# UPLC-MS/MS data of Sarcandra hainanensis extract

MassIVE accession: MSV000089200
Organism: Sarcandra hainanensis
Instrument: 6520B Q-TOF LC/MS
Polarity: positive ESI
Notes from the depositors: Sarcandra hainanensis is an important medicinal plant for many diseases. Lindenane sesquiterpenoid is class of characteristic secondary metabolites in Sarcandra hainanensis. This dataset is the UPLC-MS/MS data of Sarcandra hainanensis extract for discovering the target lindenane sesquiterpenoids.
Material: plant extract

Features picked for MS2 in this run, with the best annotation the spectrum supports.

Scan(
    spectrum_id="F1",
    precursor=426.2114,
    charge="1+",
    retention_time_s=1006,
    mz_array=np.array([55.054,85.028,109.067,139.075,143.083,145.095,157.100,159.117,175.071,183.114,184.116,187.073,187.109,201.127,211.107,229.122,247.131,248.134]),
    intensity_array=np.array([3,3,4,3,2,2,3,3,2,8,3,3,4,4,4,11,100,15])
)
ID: Likely formula C21H28O8 ([M+NH4]+, ion C21H32NO8+). Confidence 0.95.

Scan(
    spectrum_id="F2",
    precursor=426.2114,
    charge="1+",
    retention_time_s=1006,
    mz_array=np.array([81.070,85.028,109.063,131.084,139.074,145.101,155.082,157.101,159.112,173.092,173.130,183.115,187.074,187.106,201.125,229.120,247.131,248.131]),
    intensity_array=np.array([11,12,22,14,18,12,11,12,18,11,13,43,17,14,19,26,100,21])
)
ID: Likely formula C21H28O8 ([M+NH4]+, ion C21H32NO8+). Confidence 0.93.

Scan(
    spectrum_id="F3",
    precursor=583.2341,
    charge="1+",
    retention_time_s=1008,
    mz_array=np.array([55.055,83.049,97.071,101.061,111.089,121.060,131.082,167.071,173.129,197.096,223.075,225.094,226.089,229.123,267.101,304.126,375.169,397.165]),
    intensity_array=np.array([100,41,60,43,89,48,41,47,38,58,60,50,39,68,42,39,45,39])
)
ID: Unknown.

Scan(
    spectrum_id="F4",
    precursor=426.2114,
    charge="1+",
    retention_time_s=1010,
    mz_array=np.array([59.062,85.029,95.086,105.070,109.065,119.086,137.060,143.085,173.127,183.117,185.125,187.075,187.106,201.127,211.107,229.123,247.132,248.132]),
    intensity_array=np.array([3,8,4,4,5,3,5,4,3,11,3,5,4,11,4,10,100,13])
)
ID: Likely formula C21H28O8 ([M+NH4]+, ion C21H32NO8+). Confidence 0.93.

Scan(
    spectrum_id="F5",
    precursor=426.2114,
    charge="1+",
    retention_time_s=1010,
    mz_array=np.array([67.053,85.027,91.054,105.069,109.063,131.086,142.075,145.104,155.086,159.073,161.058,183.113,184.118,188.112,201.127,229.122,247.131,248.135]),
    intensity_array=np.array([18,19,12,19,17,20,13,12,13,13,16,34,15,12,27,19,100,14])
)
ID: Likely formula C21H28O8 ([M+NH4]+, ion C21H32NO8+). Confidence 0.90.

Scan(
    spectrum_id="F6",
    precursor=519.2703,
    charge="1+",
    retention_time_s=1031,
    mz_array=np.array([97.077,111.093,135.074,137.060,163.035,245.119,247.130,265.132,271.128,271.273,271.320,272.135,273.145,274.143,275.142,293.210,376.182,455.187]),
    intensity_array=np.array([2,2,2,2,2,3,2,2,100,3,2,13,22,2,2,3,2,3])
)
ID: Ion formula C30H40NaO6+; adduct and structure open. Confidence 0.99.

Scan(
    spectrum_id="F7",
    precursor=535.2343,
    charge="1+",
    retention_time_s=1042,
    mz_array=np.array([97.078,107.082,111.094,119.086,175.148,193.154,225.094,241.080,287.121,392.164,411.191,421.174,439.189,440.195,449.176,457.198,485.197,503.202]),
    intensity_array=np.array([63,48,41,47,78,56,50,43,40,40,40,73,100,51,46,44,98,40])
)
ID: No confident match or formula.

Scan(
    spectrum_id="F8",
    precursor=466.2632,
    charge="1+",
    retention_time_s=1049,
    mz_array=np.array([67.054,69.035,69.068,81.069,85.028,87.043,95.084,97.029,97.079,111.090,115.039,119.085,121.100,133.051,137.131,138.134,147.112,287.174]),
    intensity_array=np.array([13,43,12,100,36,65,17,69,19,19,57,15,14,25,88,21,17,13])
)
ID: Ion formula C21H40NO10+; adduct and structure open. Confidence 1.00.

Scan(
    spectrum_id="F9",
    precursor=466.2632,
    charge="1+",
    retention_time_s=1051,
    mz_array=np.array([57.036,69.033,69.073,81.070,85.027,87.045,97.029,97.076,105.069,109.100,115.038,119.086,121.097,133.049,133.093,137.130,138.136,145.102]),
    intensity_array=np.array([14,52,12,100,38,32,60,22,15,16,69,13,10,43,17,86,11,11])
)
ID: Likely formula C21H36O10 ([M+NH4]+, ion C21H40NO10+). Confidence 1.00.
Chance of each structure for C21H36O10 [M+NH4]+: CC1(C)C2CCC1(C)C(OC1OC(COC3OCC(O)(CO)C3O)C(O)C(O)C1O)C2 0.06; Acuminoside, CC(C)=CCCC(C)=CCOC1OC(COC2OCC(O)(CO)C2O)C(O)C(O)C1O 0.05; not listed 0.89

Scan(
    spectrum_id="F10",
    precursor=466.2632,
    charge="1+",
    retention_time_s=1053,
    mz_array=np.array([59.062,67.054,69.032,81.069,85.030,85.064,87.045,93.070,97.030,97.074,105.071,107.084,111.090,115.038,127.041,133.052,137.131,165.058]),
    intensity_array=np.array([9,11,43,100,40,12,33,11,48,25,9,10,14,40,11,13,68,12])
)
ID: Likely formula C21H36O10 ([M+NH4]+, ion C21H40NO10+). Confidence 0.99.
Chance of each structure for C21H36O10 [M+NH4]+: CC1(C)C2CCC1(C)C(OC1OC(COC3OCC(O)(CO)C3O)C(O)C(O)C1O)C2 0.07; Acuminoside, CC(C)=CCCC(C)=CCOC1OC(COC2OCC(O)(CO)C2O)C(O)C(O)C1O 0.07; not listed 0.86

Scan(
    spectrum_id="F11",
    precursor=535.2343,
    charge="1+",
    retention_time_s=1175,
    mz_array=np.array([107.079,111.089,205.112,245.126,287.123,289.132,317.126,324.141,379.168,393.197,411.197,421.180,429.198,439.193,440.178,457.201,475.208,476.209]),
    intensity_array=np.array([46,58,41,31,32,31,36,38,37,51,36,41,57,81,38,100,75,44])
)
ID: Not annotated.

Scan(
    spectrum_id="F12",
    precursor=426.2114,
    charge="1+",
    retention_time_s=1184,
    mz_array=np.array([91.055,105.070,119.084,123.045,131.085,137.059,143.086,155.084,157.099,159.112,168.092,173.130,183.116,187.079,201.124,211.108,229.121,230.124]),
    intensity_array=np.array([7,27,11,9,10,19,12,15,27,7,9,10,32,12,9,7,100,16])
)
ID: Likely formula C21H28O8 ([M+NH4]+, ion C21H32NO8+). Confidence 0.98.

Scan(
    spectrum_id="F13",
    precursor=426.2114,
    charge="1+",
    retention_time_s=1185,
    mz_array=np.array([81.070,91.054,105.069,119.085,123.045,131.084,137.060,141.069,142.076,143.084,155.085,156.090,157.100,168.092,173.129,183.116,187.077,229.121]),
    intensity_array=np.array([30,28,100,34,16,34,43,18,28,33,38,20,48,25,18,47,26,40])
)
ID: Likely formula C21H28O8 ([M+NH4]+, ion C21H32NO8+). Likely class: Prenol lipids. Confidence 0.98.

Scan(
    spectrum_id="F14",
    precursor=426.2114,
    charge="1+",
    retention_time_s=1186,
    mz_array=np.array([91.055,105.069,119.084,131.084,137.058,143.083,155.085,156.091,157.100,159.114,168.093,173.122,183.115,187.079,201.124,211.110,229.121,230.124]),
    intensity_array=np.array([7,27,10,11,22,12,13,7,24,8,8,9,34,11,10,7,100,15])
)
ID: Likely formula C21H28O8 ([M+NH4]+, ion C21H32NO8+). Likely class: Prenol lipids. Confidence 0.97.

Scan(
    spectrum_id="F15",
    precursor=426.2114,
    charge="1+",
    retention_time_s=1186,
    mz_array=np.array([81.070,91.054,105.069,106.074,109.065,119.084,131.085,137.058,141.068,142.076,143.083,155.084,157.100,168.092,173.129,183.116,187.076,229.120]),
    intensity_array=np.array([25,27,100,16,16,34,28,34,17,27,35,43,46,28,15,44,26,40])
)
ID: Likely formula C21H28O8 ([M+NH4]+, ion C21H32NO8+). Confidence 0.97.

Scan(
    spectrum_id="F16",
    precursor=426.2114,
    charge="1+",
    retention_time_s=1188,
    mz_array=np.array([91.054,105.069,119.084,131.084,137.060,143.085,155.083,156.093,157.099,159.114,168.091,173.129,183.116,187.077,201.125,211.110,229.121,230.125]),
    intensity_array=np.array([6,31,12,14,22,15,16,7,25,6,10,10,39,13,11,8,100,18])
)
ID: Likely formula C21H28O8 ([M+NH4]+, ion C21H32NO8+). Likely class: Prenol lipids. Confidence 0.97.

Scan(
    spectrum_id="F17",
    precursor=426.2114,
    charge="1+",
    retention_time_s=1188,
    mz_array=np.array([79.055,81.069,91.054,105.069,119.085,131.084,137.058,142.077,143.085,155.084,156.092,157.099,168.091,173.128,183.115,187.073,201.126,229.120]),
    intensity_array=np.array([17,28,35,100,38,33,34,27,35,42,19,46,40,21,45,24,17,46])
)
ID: Likely formula C21H28O8 ([M+NH4]+, ion C21H32NO8+). Likely class: Prenol lipids. Confidence 0.98.

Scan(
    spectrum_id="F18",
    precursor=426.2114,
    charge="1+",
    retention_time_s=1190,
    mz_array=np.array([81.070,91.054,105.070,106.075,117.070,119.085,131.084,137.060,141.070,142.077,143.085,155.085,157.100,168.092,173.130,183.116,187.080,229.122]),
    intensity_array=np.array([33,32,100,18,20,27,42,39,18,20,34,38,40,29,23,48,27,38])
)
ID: Likely formula C21H28O8 ([M+NH4]+, ion C21H32NO8+). Likely class: Prenol lipids. Confidence 0.97.

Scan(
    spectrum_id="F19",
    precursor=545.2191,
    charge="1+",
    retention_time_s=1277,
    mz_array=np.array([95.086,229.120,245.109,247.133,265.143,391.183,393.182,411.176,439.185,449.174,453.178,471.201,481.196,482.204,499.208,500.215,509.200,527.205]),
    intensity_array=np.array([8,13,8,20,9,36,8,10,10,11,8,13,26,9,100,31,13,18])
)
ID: Best formula C28H26F2N8O2 as [M+H]+; not identified further.

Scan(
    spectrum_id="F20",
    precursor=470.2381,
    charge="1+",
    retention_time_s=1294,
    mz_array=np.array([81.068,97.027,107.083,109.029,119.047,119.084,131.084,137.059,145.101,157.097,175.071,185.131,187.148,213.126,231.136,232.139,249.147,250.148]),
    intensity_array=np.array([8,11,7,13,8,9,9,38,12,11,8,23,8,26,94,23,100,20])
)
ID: Likely formula C23H32O9 ([M+NH4]+, ion C23H36NO9+). Confidence 0.93.

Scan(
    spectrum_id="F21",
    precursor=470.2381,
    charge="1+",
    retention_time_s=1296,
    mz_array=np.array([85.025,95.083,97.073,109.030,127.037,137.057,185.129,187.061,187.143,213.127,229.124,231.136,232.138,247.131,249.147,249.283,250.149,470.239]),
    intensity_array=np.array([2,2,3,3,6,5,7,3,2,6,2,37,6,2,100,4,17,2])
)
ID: Likely formula C23H32O9 ([M+NH4]+, ion C23H36NO9+). Confidence 0.96.

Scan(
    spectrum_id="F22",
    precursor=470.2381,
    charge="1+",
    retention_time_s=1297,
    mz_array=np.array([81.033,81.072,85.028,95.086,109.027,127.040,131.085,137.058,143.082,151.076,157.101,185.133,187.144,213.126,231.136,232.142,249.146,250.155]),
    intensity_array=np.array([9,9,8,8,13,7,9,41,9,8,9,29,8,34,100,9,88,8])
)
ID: Likely formula C23H32O9 ([M+NH4]+, ion C23H36NO9+). Confidence 0.93.

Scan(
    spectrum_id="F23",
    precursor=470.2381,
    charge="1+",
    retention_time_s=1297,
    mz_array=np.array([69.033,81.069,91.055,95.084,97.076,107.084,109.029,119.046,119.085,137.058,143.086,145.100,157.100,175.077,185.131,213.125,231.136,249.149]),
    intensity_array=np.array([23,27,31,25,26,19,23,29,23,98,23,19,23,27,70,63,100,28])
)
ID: Ion formula C23H36NO9+; adduct and structure open. Likely class: Prenol lipids. Confidence 0.95.

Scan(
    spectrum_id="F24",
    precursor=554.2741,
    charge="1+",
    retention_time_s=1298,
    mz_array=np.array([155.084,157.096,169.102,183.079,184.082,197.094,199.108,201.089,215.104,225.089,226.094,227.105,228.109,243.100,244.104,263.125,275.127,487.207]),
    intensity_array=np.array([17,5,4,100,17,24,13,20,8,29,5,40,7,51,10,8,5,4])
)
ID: Likely formula C31H36O8 ([M+NH4]+, ion C31H40NO8+). Confidence 0.93.

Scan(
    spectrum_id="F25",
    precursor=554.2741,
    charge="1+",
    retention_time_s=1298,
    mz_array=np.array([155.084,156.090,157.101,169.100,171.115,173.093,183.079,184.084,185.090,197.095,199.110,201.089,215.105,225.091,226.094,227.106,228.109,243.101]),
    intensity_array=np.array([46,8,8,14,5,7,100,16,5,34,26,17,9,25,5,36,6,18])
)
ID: Likely formula C31H36O8 ([M+NH4]+, ion C31H40NO8+). Confidence 0.90.

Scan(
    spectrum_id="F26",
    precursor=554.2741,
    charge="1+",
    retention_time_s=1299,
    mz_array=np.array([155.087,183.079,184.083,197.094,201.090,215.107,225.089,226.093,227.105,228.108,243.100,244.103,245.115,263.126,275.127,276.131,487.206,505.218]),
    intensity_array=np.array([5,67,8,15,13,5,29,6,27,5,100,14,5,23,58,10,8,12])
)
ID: Likely formula C31H36O8 ([M+NH4]+, ion C31H40NO8+). Confidence 0.91.

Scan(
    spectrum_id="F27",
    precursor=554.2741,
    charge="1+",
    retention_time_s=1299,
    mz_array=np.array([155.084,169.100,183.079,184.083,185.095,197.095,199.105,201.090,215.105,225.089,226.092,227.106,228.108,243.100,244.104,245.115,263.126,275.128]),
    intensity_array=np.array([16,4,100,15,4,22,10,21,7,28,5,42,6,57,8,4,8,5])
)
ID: Likely formula C31H36O8 ([M+NH4]+, ion C31H40NO8+). Confidence 0.93.

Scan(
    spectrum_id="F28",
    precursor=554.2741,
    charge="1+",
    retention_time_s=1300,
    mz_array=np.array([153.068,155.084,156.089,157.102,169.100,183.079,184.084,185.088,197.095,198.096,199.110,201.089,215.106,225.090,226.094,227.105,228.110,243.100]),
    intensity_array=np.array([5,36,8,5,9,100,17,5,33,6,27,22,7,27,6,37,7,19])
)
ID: Likely formula C31H36O8 ([M+NH4]+, ion C31H40NO8+). Confidence 0.90.

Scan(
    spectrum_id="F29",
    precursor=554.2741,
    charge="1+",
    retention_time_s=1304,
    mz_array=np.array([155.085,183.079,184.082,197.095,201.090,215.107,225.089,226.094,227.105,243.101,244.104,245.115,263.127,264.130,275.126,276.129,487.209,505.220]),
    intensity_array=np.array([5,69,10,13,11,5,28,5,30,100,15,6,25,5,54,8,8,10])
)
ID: Likely formula C31H36O8 ([M+NH4]+, ion C31H40NO8+). Confidence 0.91.
